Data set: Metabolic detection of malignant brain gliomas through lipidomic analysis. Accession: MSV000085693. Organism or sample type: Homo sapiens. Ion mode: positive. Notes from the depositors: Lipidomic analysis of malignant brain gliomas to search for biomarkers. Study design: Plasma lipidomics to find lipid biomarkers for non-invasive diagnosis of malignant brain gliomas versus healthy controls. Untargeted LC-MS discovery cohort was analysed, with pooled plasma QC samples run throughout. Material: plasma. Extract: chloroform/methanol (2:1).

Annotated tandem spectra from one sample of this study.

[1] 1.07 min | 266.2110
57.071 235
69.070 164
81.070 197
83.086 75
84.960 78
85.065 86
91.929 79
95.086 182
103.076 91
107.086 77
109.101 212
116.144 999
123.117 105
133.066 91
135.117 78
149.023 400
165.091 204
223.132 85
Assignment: The ion is C16H28NO2+. Confidence 0.98.

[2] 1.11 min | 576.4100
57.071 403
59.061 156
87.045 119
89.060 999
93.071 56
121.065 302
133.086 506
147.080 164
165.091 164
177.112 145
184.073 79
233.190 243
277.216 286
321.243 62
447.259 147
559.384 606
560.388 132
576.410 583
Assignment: The ion is C30H58NO9+. Confidence 1.00.

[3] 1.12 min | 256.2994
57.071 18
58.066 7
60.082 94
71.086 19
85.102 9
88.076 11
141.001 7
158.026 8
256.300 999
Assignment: [M]+ of C17H38N: Trimethyltetradecylammonium, CCCCCCCCCCCCCC[N+](C)(C)C, or an isomer much like it. Likely class: Organonitrogen compounds. Confidence 0.93.
Candidates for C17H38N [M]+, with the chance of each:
Trimethyltetradecylammonium, CCCCCCCCCCCCCC[N+](C)(C)C (0.93)
not listed (0.07)

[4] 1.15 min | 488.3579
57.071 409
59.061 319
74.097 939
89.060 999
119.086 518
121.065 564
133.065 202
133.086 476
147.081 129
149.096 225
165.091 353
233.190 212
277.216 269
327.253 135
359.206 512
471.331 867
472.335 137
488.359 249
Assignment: The ion is C26H50NO7+. Confidence 1.00.

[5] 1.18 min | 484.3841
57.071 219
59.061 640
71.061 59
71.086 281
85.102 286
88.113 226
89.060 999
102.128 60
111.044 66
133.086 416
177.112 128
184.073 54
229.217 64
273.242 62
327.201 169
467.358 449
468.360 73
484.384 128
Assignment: The ion is C24H54NO8+. Confidence 1.00.

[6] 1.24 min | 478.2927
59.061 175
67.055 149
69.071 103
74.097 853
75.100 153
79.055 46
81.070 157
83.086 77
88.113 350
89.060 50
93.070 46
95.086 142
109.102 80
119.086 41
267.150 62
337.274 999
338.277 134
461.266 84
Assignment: [M+H]+ of LPE 18:2, C23H44NO7P (rule-based lipid annotation). The chain is known only by its carbons and double bonds.

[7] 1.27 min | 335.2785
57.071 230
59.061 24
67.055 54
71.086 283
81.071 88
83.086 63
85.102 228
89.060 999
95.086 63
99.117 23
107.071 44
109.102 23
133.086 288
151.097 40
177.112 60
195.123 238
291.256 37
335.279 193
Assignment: The ion is C18H39O5+. Likely class: Organooxygen compounds. Confidence 1.00.

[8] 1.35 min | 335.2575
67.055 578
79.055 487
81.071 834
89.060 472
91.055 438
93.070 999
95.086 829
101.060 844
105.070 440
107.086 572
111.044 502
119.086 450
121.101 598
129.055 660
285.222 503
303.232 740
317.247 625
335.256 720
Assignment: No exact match. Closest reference: FA 20:4;O ([M+H]+ 321.2424), shifted by +14.0157 (+CH2). Likely C21H34O3, observed as [M+H]+. Probably one more CH2 (methylated form or homolog); the site is not known. The formula is firmer than the structure.

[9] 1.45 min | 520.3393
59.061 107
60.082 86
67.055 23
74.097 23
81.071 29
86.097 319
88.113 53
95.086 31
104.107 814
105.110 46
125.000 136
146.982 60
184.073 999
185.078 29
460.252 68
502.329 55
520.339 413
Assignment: Ion C26H51NO7P+, likely [M+H]+ of C26H50NO7P; structure open. Confidence 0.96.

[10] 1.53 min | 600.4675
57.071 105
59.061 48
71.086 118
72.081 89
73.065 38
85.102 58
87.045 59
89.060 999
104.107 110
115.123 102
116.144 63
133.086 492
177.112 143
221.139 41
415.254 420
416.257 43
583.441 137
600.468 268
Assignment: The ion is C30H66NO10+. Confidence 0.99.

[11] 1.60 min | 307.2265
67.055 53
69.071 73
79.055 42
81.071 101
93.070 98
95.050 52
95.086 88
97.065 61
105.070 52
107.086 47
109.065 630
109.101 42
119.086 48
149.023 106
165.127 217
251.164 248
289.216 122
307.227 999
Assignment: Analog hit: FA 18:2;O | [M+H-H2O]+ | delta +27.9949 | +CO. That gives C19H31O3+. Treat the relationship as a lead only.

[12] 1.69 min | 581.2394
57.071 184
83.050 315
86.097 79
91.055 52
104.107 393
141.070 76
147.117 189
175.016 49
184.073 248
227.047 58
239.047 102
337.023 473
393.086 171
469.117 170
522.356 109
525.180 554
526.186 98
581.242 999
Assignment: Formula only (level 4): ion C19H38N6NaO13+; adduct uncertain.

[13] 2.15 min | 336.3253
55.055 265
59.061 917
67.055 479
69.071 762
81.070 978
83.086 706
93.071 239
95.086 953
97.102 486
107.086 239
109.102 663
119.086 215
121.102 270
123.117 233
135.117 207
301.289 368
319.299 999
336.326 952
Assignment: Best ion formula, uncertain: C22H42NO+. Another ion of the same compound would help confirm this. Confidence 0.69.

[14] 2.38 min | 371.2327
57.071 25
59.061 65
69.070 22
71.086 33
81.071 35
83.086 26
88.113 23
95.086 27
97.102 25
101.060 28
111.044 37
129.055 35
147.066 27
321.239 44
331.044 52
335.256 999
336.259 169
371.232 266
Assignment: Ion C19H37ClNaO3+, likely [M+Na]+ of C19H37ClO3; structure open. Confidence 0.91.
Candidates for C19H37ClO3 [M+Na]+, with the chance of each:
methyl 9-chloro-10-hydroxyoctadecanoate, CCCCCCCCC(O)C(Cl)CCCCCCCC(=O)OC (0.11)
methyl 10-chloro-9-hydroxyoctadecanoate, CCCCCCCCC(Cl)C(O)CCCCCCCC(=O)OC (0.09)
(3-chloro-2-hydroxypropyl) hexadecanoate, CCCCCCCCCCCCCCCC(=O)OCC(O)CCl (0.08)
methyl 11-chloro-12-hydroxyoctadecanoate, CCCCCCC(O)C(Cl)CCCCCCCCCC(=O)OC (0.06)
methyl 12-chloro-11-hydroxyoctadecanoate, CCCCCCC(Cl)C(O)CCCCCCCCCC(=O)OC (0.05)
not listed (0.61)

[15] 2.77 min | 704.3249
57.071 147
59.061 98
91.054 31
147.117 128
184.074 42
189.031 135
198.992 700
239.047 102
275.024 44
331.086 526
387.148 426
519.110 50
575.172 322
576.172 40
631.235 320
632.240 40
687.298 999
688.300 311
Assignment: The ion is best explained as C38H44F2N5O6+.

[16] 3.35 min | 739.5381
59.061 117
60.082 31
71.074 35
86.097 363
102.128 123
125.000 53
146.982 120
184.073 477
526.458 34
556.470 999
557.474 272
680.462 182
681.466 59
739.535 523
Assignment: Ion C39H77N2NaO7P+, likely [M+Na]+ of C39H77N2O7P; structure open. Confidence 0.96.

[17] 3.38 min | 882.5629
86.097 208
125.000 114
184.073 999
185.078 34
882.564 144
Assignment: No annotation.

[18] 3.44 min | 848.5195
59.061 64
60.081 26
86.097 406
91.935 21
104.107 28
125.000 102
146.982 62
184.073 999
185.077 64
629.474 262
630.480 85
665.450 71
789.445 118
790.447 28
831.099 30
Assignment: The ion is C48H76NNaO8P+. Another ion of the same compound would help confirm this. Confidence 0.96.

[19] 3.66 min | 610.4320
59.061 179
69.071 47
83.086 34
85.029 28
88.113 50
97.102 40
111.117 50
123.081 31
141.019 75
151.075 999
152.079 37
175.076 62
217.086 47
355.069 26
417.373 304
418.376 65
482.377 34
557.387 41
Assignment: Ion C34H60NO8+, likely [M+NH4]+ of C34H56O8; structure open. Confidence 0.99.
Candidates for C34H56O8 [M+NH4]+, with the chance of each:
Cc1c(OC2OC(C(=O)O)C(O)C(O)C2O)cc2c(c1C)OC(C)(CCCC(C)CCCC(C)CCCC(C)C)CC2 (in silico) (0.11)
not listed (0.89)

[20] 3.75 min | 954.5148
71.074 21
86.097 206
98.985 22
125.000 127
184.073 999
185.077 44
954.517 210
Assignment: No annotation.

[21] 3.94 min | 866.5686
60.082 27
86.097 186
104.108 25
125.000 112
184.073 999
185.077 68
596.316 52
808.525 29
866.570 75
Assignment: Precursor ion composition C51H81NO8P+; no structure assigned.

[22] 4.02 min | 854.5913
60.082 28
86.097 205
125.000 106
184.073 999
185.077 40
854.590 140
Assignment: No confident match or formula.

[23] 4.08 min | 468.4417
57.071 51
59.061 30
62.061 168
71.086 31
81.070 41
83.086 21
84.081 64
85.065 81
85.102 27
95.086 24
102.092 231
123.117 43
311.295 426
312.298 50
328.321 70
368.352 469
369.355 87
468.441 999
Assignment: Ion C29H58NO3+, likely [M+H]+ of C29H57NO3; structure open. Confidence 0.95.
Candidates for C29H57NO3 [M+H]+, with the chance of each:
CCCCCCCCCCCCCCCCCC(=O)OCCN1C(C)(C)CC(O)CC1(C)C (0.49)
not listed (0.51)

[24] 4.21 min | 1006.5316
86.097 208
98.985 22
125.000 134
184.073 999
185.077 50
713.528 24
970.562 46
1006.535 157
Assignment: Unassigned.

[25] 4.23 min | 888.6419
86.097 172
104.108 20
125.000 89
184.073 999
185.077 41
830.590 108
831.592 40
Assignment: PC 44:7, C52H90NO8P, [M+H]+; phosphatidylcholine by its class-specific fragments.

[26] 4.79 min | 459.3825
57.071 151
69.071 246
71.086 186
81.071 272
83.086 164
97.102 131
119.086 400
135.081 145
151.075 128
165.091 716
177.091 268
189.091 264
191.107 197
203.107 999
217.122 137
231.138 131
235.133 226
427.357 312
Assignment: The ion is C30H51O3+. Confidence 0.99.

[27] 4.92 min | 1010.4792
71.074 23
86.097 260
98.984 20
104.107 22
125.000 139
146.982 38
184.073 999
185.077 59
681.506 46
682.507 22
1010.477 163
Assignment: No annotation.

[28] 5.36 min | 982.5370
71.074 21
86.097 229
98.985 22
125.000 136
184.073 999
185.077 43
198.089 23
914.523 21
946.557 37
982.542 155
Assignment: No annotation.

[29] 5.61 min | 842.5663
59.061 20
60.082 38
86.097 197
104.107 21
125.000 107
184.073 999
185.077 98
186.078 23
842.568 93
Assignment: The ion is best explained as C49H81NO8P+.
